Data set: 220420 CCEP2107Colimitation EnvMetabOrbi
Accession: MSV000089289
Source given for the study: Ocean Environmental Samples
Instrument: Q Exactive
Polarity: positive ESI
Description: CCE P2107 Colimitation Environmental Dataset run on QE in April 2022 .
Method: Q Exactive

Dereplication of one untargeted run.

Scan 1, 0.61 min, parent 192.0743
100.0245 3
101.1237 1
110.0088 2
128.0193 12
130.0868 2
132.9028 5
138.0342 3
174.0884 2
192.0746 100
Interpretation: Not annotated.

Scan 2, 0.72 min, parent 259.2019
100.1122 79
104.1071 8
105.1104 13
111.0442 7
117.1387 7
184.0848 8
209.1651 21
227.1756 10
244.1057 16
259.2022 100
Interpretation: C13H27N2O3+; most likely C13H26N2O3 as [M+H]+. No structure assigned. Class: Fatty Acyls.
Assigned peaks: m/z 100.1122 C6H14N+; m/z 104.1071 C5H14NO+; m/z 111.0442 C6H7O2+; m/z 117.1387 C6H17N2+; m/z 209.1651 C12H21N2O+; m/z 227.1756 C12H23N2O2+; m/z 259.2022 C13H27N2O3+ (precursor)
Possible structures for C13H26N2O3 [M+H]+ (probability): methyl 6-(6-aminohexylamino)-6-oxohexanoate, COC(=O)CCCCC(=O)NCCCCCCN: 45%; 7-(6-aminohexylamino)-7-oxoheptanoic acid, NCCCCCCNC(=O)CCCCCC(=O)O: 18%; none of these: 37%

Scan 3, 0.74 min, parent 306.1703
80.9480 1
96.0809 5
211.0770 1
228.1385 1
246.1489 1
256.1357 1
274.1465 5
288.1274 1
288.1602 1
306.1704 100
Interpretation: Composition C17H24NO4+; not identified further.
Assigned peaks: m/z 96.0809 C6H10N+; m/z 228.1385 C15H18NO+; m/z 246.1489 C15H20NO2+; m/z 288.1602 C17H22NO3+; m/z 306.1704 C17H24NO4+ (precursor)

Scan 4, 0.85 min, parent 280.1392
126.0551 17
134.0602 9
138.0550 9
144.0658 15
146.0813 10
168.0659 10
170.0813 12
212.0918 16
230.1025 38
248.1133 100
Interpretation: C11H22NO7+; most likely C11H21NO7 as [M+H]+. No structure assigned.
Assigned peaks: m/z 126.0551 C6H8NO2+; m/z 134.0602 C8H8NO+; m/z 138.0550 C7H8NO2+; m/z 144.0658 C6H10NO3+; m/z 146.0813 C6H12NO3+; m/z 168.0659 C8H10NO3+; m/z 170.0813 C8H12NO3+; m/z 212.0918 C10H14NO4+; m/z 230.1025 C10H16NO5+; m/z 248.1133 C10H18NO6+

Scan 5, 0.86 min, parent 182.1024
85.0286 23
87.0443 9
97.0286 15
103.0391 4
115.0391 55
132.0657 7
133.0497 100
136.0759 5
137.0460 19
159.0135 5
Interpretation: C6H16NO5+; most likely C6H12O5 as [M+NH4]+. No structure assigned. Class: Organooxygen compounds.
Assigned peaks: m/z 85.0286 C4H5O2+; m/z 87.0443 C4H7O2+; m/z 97.0286 C5H5O2+; m/z 103.0391 C4H7O3+; m/z 115.0391 C5H7O3+; m/z 133.0497 C5H9O4+
Possible structures for C6H12O5 [M+NH4]+ (probability): Methyl alpha-arabinofuranoside, COC1OC(CO)C(O)C1O: 23%; COC1OCC(O)C(O)C1O: 21%; 2-(hydroxymethyl)-2-methoxyoxolane-3,4-diol, COC1(CO)OCC(O)C1O: 3%; 4-(hydroxymethyl)-2-methoxyoxolane-3,4-diol, COC1OCC(O)(CO)C1O (in silico): 3%; none of these: 50%

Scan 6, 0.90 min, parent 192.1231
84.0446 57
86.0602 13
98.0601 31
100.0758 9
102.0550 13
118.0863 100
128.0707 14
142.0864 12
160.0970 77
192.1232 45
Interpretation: Composition C8H18NO4+; not identified further. Class: Organooxygen compounds.
Assigned peaks: m/z 84.0446 C4H6NO+; m/z 86.0602 C4H8NO+; m/z 98.0601 C5H8NO+; m/z 100.0758 C5H10NO+; m/z 102.0550 C4H8NO2+; m/z 118.0863 C5H12NO2+; m/z 128.0707 C6H10NO2+; m/z 142.0864 C7H12NO2+; m/z 160.0970 C7H14NO3+; m/z 192.1232 C8H18NO4+ (precursor)

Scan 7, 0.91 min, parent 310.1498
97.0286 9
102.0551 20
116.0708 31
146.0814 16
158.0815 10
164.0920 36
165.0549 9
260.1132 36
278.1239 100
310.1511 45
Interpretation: Composition C12H24NO8+; not identified further. Class: Organooxygen compounds.
Assigned peaks: m/z 97.0286 C5H5O2+; m/z 102.0551 C4H8NO2+; m/z 116.0708 C5H10NO2+; m/z 146.0814 C6H12NO3+; m/z 158.0815 C7H12NO3+; m/z 164.0920 C6H14NO4+; m/z 165.0549 C9H9O3+; m/z 260.1132 C11H18NO6+; m/z 278.1239 C11H20NO7+; m/z 310.1511 C12H24NO8+ (precursor)

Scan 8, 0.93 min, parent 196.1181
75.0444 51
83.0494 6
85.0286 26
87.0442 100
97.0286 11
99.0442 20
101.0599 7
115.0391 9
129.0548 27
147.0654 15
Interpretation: Composition C7H18NO5+; not identified further. Class: Organooxygen compounds.
Assigned peaks: m/z 75.0444 C3H7O2+; m/z 83.0494 C5H7O+; m/z 85.0286 C4H5O2+; m/z 87.0442 C4H7O2+; m/z 97.0286 C5H5O2+; m/z 99.0442 C5H7O2+; m/z 101.0599 C5H9O2+; m/z 115.0391 C5H7O3+; m/z 129.0548 C6H9O3+; m/z 147.0654 C6H11O4+

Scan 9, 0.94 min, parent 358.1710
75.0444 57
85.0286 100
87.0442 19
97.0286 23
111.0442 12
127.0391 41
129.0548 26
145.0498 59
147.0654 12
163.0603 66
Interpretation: C13H28NO10+; most likely C13H24O10 as [M+NH4]+. No structure assigned.
Assigned peaks: m/z 75.0444 C3H7O2+; m/z 85.0286 C4H5O2+; m/z 87.0442 C4H7O2+; m/z 97.0286 C5H5O2+; m/z 111.0442 C6H7O2+; m/z 127.0391 C6H7O3+; m/z 129.0548 C6H9O3+; m/z 145.0498 C6H9O4+; m/z 147.0654 C6H11O4+; m/z 163.0603 C6H11O5+

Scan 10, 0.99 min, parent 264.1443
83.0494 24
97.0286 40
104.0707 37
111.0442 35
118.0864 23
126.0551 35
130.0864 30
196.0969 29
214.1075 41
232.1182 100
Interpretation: Composition C11H22NO6+; not identified further.
Assigned peaks: m/z 83.0494 C5H7O+; m/z 97.0286 C5H5O2+; m/z 104.0707 C4H10NO2+; m/z 111.0442 C6H7O2+; m/z 118.0864 C5H12NO2+; m/z 126.0551 C6H8NO2+; m/z 130.0864 C6H12NO2+; m/z 196.0969 C10H14NO3+; m/z 214.1075 C10H16NO4+; m/z 232.1182 C10H18NO5+

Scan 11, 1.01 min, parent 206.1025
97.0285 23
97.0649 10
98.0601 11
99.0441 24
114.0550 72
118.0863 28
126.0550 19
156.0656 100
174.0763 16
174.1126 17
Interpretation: Composition C8H16NO5+; not identified further.
Assigned peaks: m/z 97.0285 C5H5O2+; m/z 97.0649 C6H9O+; m/z 98.0601 C5H8NO+; m/z 99.0441 C5H7O2+; m/z 114.0550 C5H8NO2+; m/z 118.0863 C5H12NO2+; m/z 126.0550 C6H8NO2+; m/z 156.0656 C7H10NO3+; m/z 174.0763 C7H12NO4+

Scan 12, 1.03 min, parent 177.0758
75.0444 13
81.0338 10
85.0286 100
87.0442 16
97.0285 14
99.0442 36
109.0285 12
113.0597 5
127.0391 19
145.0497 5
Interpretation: Composition C7H13O5+; not identified further. May be an in-source fragment.
Assigned peaks: m/z 75.0444 C3H7O2+; m/z 81.0338 C5H5O+; m/z 85.0286 C4H5O2+; m/z 87.0442 C4H7O2+; m/z 97.0285 C5H5O2+; m/z 99.0442 C5H7O2+; m/z 109.0285 C6H5O2+; m/z 113.0597 C6H9O2+; m/z 127.0391 C6H7O3+; m/z 145.0497 C6H9O4+

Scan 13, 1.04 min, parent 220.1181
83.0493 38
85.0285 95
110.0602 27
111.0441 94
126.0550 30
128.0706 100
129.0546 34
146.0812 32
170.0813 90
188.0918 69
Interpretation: C9H18NO5+; most likely C9H17NO5 as [M+H]+. No structure assigned.
Assigned peaks: m/z 83.0493 C5H7O+; m/z 85.0285 C4H5O2+; m/z 110.0602 C6H8NO+; m/z 111.0441 C6H7O2+; m/z 126.0550 C6H8NO2+; m/z 128.0706 C6H10NO2+; m/z 129.0546 C6H9O3+; m/z 146.0812 C6H12NO3+; m/z 170.0813 C8H12NO3+; m/z 188.0918 C8H14NO4+

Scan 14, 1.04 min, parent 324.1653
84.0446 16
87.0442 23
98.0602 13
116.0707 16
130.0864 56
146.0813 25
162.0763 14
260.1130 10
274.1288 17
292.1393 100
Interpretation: Composition C13H26NO8+; not identified further. Class: Organooxygen compounds.
Assigned peaks: m/z 84.0446 C4H6NO+; m/z 87.0442 C4H7O2+; m/z 98.0602 C5H8NO+; m/z 116.0707 C5H10NO2+; m/z 130.0864 C6H12NO2+; m/z 146.0813 C6H12NO3+; m/z 162.0763 C6H12NO4+; m/z 260.1130 C11H18NO6+; m/z 274.1288 C12H20NO6+; m/z 292.1393 C12H22NO7+

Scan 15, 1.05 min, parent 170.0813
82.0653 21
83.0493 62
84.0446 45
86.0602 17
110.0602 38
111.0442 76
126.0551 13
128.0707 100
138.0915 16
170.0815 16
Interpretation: Level 3: related to the [M+H]+ ion of 2-Acetamidophenol, CC(=O)Nc1ccccc1O, with +H2O (+18.0106 Da). That gives C8H12NO3+. Treat the relationship as a lead only. Possibly an in-source product of 13.
Assigned peaks: m/z 82.0653 C5H8N+; m/z 83.0493 C5H7O+; m/z 110.0602 C6H8NO+; m/z 111.0442 C6H7O2+; m/z 128.0707 C6H10NO2+; m/z 170.0815 C8H12NO3+ (precursor)

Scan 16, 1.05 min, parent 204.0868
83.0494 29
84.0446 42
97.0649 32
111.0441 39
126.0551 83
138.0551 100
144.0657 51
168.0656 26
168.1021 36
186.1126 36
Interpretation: Composition C8H14NO5+; not identified further.
Assigned peaks: m/z 83.0494 C5H7O+; m/z 84.0446 C4H6NO+; m/z 97.0649 C6H9O+; m/z 111.0441 C6H7O2+; m/z 126.0551 C6H8NO2+; m/z 138.0551 C7H8NO2+; m/z 144.0657 C6H10NO3+; m/z 168.0656 C8H10NO3+

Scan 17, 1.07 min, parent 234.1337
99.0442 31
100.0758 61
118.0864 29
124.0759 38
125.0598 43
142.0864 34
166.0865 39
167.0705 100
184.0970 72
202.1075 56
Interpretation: C10H20NO5+; most likely C10H19NO5 as [M+H]+. No structure assigned. Class: Organooxygen compounds.
Assigned peaks: m/z 99.0442 C5H7O2+; m/z 100.0758 C5H10NO+; m/z 118.0864 C5H12NO2+; m/z 124.0759 C7H10NO+; m/z 125.0598 C7H9O2+; m/z 142.0864 C7H12NO2+; m/z 166.0865 C9H12NO2+; m/z 167.0705 C9H11O3+; m/z 184.0970 C9H14NO3+; m/z 202.1075 C9H16NO4+

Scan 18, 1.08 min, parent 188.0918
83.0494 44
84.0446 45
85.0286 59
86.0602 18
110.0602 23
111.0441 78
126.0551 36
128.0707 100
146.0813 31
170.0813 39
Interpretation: Composition C8H14NO4+; not identified further. Class: Organooxygen compounds. May be an in-source fragment.
Assigned peaks: m/z 83.0494 C5H7O+; m/z 84.0446 C4H6NO+; m/z 85.0286 C4H5O2+; m/z 86.0602 C4H8NO+; m/z 110.0602 C6H8NO+; m/z 111.0441 C6H7O2+; m/z 126.0551 C6H8NO2+; m/z 128.0707 C6H10NO2+; m/z 146.0813 C6H12NO3+; m/z 170.0813 C8H12NO3+

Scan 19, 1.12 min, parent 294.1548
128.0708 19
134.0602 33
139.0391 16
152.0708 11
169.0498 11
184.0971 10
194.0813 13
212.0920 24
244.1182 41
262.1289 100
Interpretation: Composition C12H24NO7+; not identified further. Class: Organooxygen compounds.
Assigned peaks: m/z 128.0708 C6H10NO2+; m/z 134.0602 C8H8NO+; m/z 139.0391 C7H7O3+; m/z 152.0708 C8H10NO2+; m/z 184.0971 C9H14NO3+; m/z 194.0813 C10H12NO3+; m/z 212.0920 C10H14NO4+; m/z 244.1182 C11H18NO5+; m/z 262.1289 C11H20NO6+

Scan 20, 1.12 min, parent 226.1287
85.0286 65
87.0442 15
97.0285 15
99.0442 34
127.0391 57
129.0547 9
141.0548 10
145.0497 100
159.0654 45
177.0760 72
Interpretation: C8H20NO6+; most likely C8H16O6 as [M+NH4]+. No structure assigned. Class: Organooxygen compounds.
Assigned peaks: m/z 85.0286 C4H5O2+; m/z 87.0442 C4H7O2+; m/z 97.0285 C5H5O2+; m/z 99.0442 C5H7O2+; m/z 127.0391 C6H7O3+; m/z 129.0547 C6H9O3+; m/z 141.0548 C7H9O3+; m/z 145.0497 C6H9O4+; m/z 159.0654 C7H11O4+; m/z 177.0760 C7H13O5+
